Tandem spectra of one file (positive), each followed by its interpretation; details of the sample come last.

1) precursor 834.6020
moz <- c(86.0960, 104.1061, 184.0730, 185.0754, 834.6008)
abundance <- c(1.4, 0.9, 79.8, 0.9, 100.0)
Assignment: [M+H]+ of PC 40:6, C48H84NO8P. Retention 48.1 min.
Fragment ions: m/z 184.0730 C5H15NO4P+ | m/z 834.6008 precursor

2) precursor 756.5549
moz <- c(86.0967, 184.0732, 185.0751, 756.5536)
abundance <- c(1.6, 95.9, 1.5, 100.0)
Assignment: Likely formula C42H78NO8P ([M+H]+, ion C42H79NO8P+). Likely class: Glycerophospholipids. Retention 45.3 min.
Fragment ions: m/z 184.0732 C5H15NO4P+ | m/z 756.5536 precursor

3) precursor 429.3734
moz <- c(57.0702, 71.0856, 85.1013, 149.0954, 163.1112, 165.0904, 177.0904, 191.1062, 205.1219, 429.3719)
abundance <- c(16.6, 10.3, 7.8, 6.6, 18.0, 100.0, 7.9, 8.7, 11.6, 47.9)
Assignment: Composition C29H49O2+; not identified further. Retention 46.1 min.
Fragment ions: m/z 57.0702 C4H9+ | m/z 71.0856 C5H11+ | m/z 85.1013 C6H13+ | m/z 149.0954 C10H13O+ | m/z 163.1112 C11H15O+ | m/z 165.0904 C10H13O2+ | m/z 177.0904 C11H13O2+ | m/z 191.1062 C12H15O2+ | m/z 205.1219 C13H17O2+ | m/z 429.3719 precursor

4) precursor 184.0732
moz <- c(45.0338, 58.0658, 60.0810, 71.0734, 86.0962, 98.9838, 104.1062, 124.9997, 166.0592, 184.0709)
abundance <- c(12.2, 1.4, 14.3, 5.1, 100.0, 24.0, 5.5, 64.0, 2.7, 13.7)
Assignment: Composition C5H15NO4P+; not identified further. Retention 46.9 min.
Fragment ions: m/z 45.0338 C2H5O+ | m/z 60.0810 C3H10N+ | m/z 86.0962 C5H12N+ (H3PO4 lost) | m/z 98.9838 H4O4P+ (C5H11N lost) | m/z 104.1062 C5H14NO+ (HPO3 lost) | m/z 124.9997 C2H6O4P+ (C3H9N lost) | m/z 184.0709 precursor

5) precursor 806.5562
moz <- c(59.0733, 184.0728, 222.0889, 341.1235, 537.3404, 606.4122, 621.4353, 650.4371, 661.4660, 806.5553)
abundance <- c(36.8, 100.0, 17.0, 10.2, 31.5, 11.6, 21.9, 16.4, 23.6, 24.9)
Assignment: No confident match or formula. Retention 46.6 min.

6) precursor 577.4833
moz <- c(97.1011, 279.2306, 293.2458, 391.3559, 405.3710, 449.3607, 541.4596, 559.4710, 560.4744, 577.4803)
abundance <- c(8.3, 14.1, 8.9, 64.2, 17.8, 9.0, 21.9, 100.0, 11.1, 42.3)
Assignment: Ion formula probably C36H65O5+. Retention 45.4 min.
Fragment ions: m/z 97.1011 C7H13+ | m/z 279.2306 C18H31O2+ | m/z 293.2458 C19H33O2+ | m/z 391.3559 C26H47O2+ | m/z 405.3710 C27H49O2+ | m/z 449.3607 C28H49O4+ | m/z 541.4596 C36H61O3+ (2 H2O lost) | m/z 559.4710 C36H63O4+ (H2O lost) | m/z 577.4803 precursor

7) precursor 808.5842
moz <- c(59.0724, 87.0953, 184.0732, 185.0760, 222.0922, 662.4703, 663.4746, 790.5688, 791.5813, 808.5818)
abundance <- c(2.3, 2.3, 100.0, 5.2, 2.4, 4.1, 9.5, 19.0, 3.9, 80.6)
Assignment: Lipid: PC 38:5 (C46H82NO8P, [M+H]+). Only the total of carbons and double bonds is known. Retention 46.4 min.
Fragment ions: m/z 184.0732 C5H15NO4P+ | m/z 663.4746 C39H68O6P+ | m/z 790.5688 C46H81NO7P+ (H2O lost) | m/z 808.5818 precursor

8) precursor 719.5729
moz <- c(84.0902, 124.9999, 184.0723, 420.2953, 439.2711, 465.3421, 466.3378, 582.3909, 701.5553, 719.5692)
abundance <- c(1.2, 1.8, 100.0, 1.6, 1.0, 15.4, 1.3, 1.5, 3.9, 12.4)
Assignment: Likely formula C39H79N2O7P ([M+H]+, ion C39H80N2O7P+). Retention 45.6 min.
Fragment ions: m/z 184.0723 C5H15NO4P+ | m/z 465.3421 C23H50N2O5P+ | m/z 719.5692 precursor

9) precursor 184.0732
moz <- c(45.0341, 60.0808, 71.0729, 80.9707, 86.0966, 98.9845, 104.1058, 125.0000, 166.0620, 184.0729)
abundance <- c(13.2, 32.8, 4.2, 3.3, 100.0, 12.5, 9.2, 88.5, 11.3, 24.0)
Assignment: Composition C5H15NO4P+; not identified further. May be an in-source fragment. Co-elutes with scan 7, which gives this ion as a fragment: possibly formed in the source. Retention 46.3 min.
Fragment ions: m/z 45.0341 C2H5O+ | m/z 60.0808 C3H10N+ | m/z 86.0966 C5H12N+ (H3PO4 lost) | m/z 98.9845 H4O4P+ (C5H11N lost) | m/z 104.1058 C5H14NO+ (HPO3 lost) | m/z 125.0000 C2H6O4P+ (C3H9N lost) | m/z 166.0620 C5H13NO3P+ (H2O lost) | m/z 184.0729 precursor

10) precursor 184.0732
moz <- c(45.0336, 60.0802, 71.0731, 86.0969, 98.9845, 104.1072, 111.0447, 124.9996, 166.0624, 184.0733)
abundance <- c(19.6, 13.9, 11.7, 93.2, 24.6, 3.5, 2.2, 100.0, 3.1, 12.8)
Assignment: Composition C5H15NO4P+; not identified further. May be an in-source fragment. Retention 46.4 min.
Fragment ions: m/z 45.0336 C2H5O+ | m/z 60.0802 C3H10N+ | m/z 86.0969 C5H12N+ (H3PO4 lost) | m/z 98.9845 H4O4P+ (C5H11N lost) | m/z 124.9996 C2H6O4P+ (C3H9N lost) | m/z 184.0733 precursor

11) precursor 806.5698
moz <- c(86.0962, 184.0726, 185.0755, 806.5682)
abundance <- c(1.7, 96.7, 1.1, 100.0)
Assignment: [M+H]+ of PC 38:6, C46H80NO8P. Retention 47.1 min.
Fragment ions: m/z 184.0726 C5H15NO4P+ | m/z 806.5682 precursor

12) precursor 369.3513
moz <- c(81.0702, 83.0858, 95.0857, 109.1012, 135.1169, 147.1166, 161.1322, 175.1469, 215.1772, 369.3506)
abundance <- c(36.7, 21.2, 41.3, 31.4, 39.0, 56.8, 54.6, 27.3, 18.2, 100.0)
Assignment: Composition C27H45+; not identified further. Likely class: Steroids and steroid derivatives. Retention 47.0 min.
Fragment ions: m/z 81.0702 C6H9+ | m/z 83.0858 C6H11+ | m/z 95.0857 C7H11+ | m/z 109.1012 C8H13+ | m/z 135.1169 C10H15+ | m/z 147.1166 C11H15+ | m/z 161.1322 C12H17+ | m/z 175.1469 C13H19+ | m/z 369.3506 precursor

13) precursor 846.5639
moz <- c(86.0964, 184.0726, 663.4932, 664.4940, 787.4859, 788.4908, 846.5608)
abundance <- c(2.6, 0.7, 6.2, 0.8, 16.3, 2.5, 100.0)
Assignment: [M+Na]+ of PC 38:5;O, C46H82NO9P. Retention 45.7 min.
Fragment ions: m/z 86.0964 C5H12N+ | m/z 787.4859 C43H73NaO9P+ (C3H9N lost) | m/z 846.5608 precursor

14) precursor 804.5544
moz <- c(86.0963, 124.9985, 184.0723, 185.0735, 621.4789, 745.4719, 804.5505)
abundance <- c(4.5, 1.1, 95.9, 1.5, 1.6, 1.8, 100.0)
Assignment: [M+H]+ of PC 38:7, C46H78NO8P (rule-based lipid annotation). Retention 46.7 min.
Fragment ions: m/z 86.0963 C5H12N+ | m/z 184.0723 C5H15NO4P+ | m/z 804.5505 precursor

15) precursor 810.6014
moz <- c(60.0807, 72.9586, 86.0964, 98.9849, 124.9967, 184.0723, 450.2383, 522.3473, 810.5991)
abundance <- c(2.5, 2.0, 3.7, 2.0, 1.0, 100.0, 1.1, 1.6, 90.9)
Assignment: PC 38:4, C46H84NO8P, [M+H]+; phosphatidylcholine by its class-specific fragments. Retention 47.9 min.
Fragment ions: m/z 184.0723 C5H15NO4P+ | m/z 810.5991 precursor

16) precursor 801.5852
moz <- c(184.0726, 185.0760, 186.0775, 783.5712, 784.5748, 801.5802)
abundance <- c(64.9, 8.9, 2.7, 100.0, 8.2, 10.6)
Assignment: No confident match or formula. Retention 45.8 min.

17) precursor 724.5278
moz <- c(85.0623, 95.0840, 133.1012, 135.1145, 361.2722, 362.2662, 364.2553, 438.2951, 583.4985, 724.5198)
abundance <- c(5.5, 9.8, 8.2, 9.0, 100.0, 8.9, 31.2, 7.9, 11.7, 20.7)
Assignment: Composition C41H75NO7P+; not identified further. Likely class: Glycerophospholipids. Retention 47.6 min.
Fragment ions: m/z 133.1012 C10H13+ | m/z 361.2722 C23H37O3+ | m/z 438.2951 C21H45NO6P+ | m/z 724.5198 precursor

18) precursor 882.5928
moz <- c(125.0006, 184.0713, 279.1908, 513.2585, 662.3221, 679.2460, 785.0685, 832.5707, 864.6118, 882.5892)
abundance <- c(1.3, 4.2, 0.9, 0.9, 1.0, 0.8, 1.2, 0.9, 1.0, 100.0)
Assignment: Unknown. Retention 45.7 min.

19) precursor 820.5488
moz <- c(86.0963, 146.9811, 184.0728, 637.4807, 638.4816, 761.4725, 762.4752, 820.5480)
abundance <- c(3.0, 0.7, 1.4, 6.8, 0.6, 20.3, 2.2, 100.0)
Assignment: Likely formula C44H80NO9P ([M+Na]+, ion C44H80NNaO9P+). Likely class: Glycerophospholipids. Retention 45.5 min.
Fragment ions: m/z 86.0963 C5H12N+ | m/z 761.4725 C41H71NaO9P+ (C3H9N lost) | m/z 820.5480 precursor

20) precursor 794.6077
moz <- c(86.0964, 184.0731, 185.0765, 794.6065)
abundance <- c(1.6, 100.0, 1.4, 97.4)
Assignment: Likely formula C46H84NO7P ([M+H]+, ion C46H85NO7P+). Likely class: Glycerophospholipids. Retention 48.0 min.
Fragment ions: m/z 184.0731 C5H15NO4P+ | m/z 794.6065 precursor

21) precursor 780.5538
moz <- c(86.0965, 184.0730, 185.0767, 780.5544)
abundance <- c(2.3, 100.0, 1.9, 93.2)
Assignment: Likely formula C44H78NO8P ([M+H]+, ion C44H79NO8P+). Likely class: Glycerophospholipids. Retention 46.7 min.
Fragment ions: m/z 184.0730 C5H15NO4P+ | m/z 780.5544 precursor

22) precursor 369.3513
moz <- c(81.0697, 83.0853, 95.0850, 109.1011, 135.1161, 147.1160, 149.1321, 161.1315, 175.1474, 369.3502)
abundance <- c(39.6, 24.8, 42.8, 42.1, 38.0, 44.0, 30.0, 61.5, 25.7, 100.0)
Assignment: Composition C27H45+; not identified further. Likely class: Steroids and steroid derivatives. Retention 47.0 min.
Fragment ions: m/z 81.0697 C6H9+ | m/z 83.0853 C6H11+ | m/z 95.0850 C7H11+ | m/z 109.1011 C8H13+ | m/z 135.1161 C10H15+ | m/z 147.1160 C11H15+ | m/z 149.1321 C11H17+ | m/z 161.1315 C12H17+ | m/z 175.1474 C13H19+ | m/z 369.3502 precursor

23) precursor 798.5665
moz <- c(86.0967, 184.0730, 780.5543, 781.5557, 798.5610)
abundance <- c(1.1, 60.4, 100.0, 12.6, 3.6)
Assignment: [M+H]+ of PC 36:4;O, C44H80NO9P. Retention 45.5 min.
Fragment ions: m/z 184.0730 C5H15NO4P+ | m/z 780.5543 C44H79NO8P+ (H2O lost) | m/z 798.5610 precursor

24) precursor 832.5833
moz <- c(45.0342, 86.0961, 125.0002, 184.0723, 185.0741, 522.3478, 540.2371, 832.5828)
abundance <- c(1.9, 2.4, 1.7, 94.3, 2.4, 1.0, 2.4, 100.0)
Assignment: Level 3: PC 40:7 | C48H82NO8P | [M+H]+. Retention 47.4 min.
Fragment ions: m/z 184.0723 C5H15NO4P+ | m/z 832.5828 precursor

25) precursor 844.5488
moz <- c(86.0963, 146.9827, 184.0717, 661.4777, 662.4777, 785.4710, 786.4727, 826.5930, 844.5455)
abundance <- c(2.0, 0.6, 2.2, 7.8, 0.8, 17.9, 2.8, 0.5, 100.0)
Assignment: [M+Na]+ of PC 38:6;O, C46H80NO9P. Retention 45.4 min.
Fragment ions: m/z 86.0963 C5H12N+ | m/z 184.0717 C9H12O4+• | m/z 785.4710 C43H71NaO9P+ (C3H9N lost) | m/z 844.5455 precursor

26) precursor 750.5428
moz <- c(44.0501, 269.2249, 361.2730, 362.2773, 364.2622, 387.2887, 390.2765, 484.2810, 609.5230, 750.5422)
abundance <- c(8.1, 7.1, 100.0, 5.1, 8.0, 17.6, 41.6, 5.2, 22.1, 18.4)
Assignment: Likely formula C43H76NO7P ([M+H]+, ion C43H77NO7P+). Likely class: Glycerophospholipids. Retention 47.7 min.
Fragment ions: m/z 44.0501 C2H6N+ | m/z 269.2249 C20H29+ | m/z 361.2730 C23H37O3+ | m/z 364.2622 C25H34NO+ | m/z 387.2887 C25H39O3+ | m/z 484.2810 C25H43NO6P+ | m/z 609.5230 C41H69O3+ | m/z 750.5422 precursor

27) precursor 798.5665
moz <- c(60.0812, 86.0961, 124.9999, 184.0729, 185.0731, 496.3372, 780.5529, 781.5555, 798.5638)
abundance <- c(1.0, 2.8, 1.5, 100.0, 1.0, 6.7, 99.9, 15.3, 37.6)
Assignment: [M+H]+ of PC 36:4;O, C44H80NO9P. Retention 46.0 min.
Fragment ions: m/z 184.0729 C5H15NO4P+ | m/z 496.3372 C24H51NO7P+ | m/z 780.5529 C44H79NO8P+ (H2O lost) | m/z 798.5638 precursor

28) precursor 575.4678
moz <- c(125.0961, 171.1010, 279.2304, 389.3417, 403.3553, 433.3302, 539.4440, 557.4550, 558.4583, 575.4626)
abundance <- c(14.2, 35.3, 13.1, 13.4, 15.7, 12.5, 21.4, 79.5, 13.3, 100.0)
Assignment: Composition C36H63O5+; not identified further. Retention 45.2 min.
Fragment ions: m/z 125.0961 C8H13O+ | m/z 171.1010 C9H15O3+ | m/z 279.2304 C18H31O2+ | m/z 389.3417 C26H45O2+ | m/z 403.3553 C27H47O2+ | m/z 433.3302 C27H45O4+ | m/z 539.4440 C36H59O3+ (2 H2O lost) | m/z 557.4550 C36H61O4+ (H2O lost) | m/z 575.4626 precursor

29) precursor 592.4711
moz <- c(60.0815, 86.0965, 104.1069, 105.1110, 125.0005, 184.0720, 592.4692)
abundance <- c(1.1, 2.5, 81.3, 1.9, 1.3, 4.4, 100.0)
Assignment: [M+H]+ of LPC O-24:1, C32H66NO6P. Retention 46.0 min.
Fragment ions: m/z 104.1069 C5H14NO+ | m/z 184.0720 C5H15NO4P+ | m/z 592.4692 precursor

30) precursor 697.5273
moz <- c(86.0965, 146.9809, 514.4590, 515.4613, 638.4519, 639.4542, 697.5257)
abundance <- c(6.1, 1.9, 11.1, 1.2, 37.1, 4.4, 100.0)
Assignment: [M+Na]+ of SM 32:1;O2, C37H75N2O6P. Retention 46.1 min.
Fragment ions: m/z 86.0965 C5H12N+ | m/z 146.9809 C2H5NaO4P+ | m/z 638.4519 C34H66NNaO6P+ (C3H9N lost) | m/z 697.5257 precursor

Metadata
Species: Homo sapiens
MS platform: 6545 Q-TOF LC/MS
Project: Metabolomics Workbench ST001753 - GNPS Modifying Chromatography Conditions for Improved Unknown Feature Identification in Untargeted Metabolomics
